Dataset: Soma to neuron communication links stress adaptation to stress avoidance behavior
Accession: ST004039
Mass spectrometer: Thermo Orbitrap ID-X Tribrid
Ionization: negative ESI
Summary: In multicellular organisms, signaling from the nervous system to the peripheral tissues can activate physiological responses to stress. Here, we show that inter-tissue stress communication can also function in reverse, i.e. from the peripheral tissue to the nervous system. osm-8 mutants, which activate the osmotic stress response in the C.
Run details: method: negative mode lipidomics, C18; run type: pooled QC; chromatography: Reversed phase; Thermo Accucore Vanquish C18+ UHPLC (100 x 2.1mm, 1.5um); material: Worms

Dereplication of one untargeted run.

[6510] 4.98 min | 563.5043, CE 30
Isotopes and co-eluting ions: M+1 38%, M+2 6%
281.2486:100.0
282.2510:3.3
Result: The ion is C36H67O4-. (p = 0.99).
Peak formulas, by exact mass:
  281.2486: C18H33O2-

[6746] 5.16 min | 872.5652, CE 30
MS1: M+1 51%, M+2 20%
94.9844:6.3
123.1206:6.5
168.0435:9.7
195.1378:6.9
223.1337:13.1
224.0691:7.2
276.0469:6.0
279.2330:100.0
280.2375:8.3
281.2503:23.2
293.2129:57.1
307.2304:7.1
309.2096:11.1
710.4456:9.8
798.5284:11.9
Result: Ion formula probably C46H83NO12P-. Class: Glycerophospholipids. (p = 0.63).
Peak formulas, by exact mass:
  168.0435: C4H11NO4P-
  223.1337: C13H19O3-
  224.0691: C7H15NO5P-
  279.2330: C18H31O2-
  293.2129: C18H29O3-
  309.2096: C21H27NO-•
  798.5284: C43H77NO10P-

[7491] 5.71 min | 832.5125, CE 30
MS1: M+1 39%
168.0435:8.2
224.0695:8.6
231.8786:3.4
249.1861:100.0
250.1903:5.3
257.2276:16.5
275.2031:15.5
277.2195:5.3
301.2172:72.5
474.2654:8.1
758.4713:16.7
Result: Likely formula C44H72NO8P ([M+CH3COO]-, ion C46H75NO10P-). (p = 0.98).
Peak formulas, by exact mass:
  168.0435: C4H11NO4P-
  224.0695: C7H15NO5P-
  249.1861: C16H25O2-
  257.2276: C19H29-
  301.2172: C20H29O2-

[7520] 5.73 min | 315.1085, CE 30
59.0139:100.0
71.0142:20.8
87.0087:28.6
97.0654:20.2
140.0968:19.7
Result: The ion is C14H19O8-. (p = 0.95).
Peak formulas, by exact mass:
  59.0139: C2H3O2-
  71.0142: C3H3O2-
  87.0087: C3H3O3-
  97.0654: C6H9O-

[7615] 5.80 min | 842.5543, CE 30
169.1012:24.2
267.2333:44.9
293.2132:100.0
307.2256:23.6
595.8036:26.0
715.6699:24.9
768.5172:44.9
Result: The ion is C45H81NO11P-. (p = 0.91).
Peak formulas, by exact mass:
  267.2333: C17H31O2-
  768.5172: C42H75NO9P-

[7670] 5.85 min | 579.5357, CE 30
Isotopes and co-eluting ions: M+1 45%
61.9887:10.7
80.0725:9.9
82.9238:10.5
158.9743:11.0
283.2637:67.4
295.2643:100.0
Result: The ion is C37H71O4-. (p = 0.99).
Peak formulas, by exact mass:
  283.2637: C18H35O2-
  295.2643: C19H35O2-

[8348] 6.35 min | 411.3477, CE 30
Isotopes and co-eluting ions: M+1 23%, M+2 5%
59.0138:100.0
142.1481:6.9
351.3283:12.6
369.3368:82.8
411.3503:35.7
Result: The ion is C25H47O4-. Class: Fatty Acyls. (p = 1.00).
Peak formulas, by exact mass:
  59.0138: C2H3O2-
  369.3368: C23H45O3-
  411.3503: C25H47O4- precursor

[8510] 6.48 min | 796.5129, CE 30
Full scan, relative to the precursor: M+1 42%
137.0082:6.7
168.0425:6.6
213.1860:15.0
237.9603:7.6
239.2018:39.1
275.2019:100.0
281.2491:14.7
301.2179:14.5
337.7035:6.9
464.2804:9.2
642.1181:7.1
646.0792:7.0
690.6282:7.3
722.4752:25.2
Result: Fragments are those of a phosphatidylcholine. Mass fits PC 33:5, C41H72NO8P, as [M+CH3COO]-.
Peak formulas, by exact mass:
  137.0082: C3H5O6-
  168.0425: C4H11NO4P-
  213.1860: C13H25O2-
  239.2018: C15H27O2-
  275.2019: C18H27O2-
  281.2491: C18H33O2-
  301.2179: C20H29O2-
  722.4752: C40H69NO8P-

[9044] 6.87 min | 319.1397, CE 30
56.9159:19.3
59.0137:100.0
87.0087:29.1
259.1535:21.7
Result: The ion is C14H23O8-. (p = 0.97).
Peak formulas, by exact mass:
  59.0137: C2H3O2-
  87.0087: C3H3O3-

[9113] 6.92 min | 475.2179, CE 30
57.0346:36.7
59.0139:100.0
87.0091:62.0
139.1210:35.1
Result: The ion is C22H35O11-. (p = 0.91).
Peak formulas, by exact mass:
  57.0346: C3H5O-
  59.0139: C2H3O2-
  87.0091: C3H3O3-

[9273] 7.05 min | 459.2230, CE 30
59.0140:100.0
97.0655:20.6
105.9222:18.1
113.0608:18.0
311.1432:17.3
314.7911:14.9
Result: The ion is C22H35O10-. (p = 0.93).
Peak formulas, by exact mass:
  59.0140: C2H3O2-
  97.0655: C6H9O-
  113.0608: C6H9O2-

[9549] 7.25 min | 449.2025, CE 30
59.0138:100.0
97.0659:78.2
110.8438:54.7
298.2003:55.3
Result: The ion is C20H33O11-. Another ion of the same compound would help confirm this. (p = 0.98).
Peak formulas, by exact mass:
  59.0138: C2H3O2-
  97.0659: C6H9O-
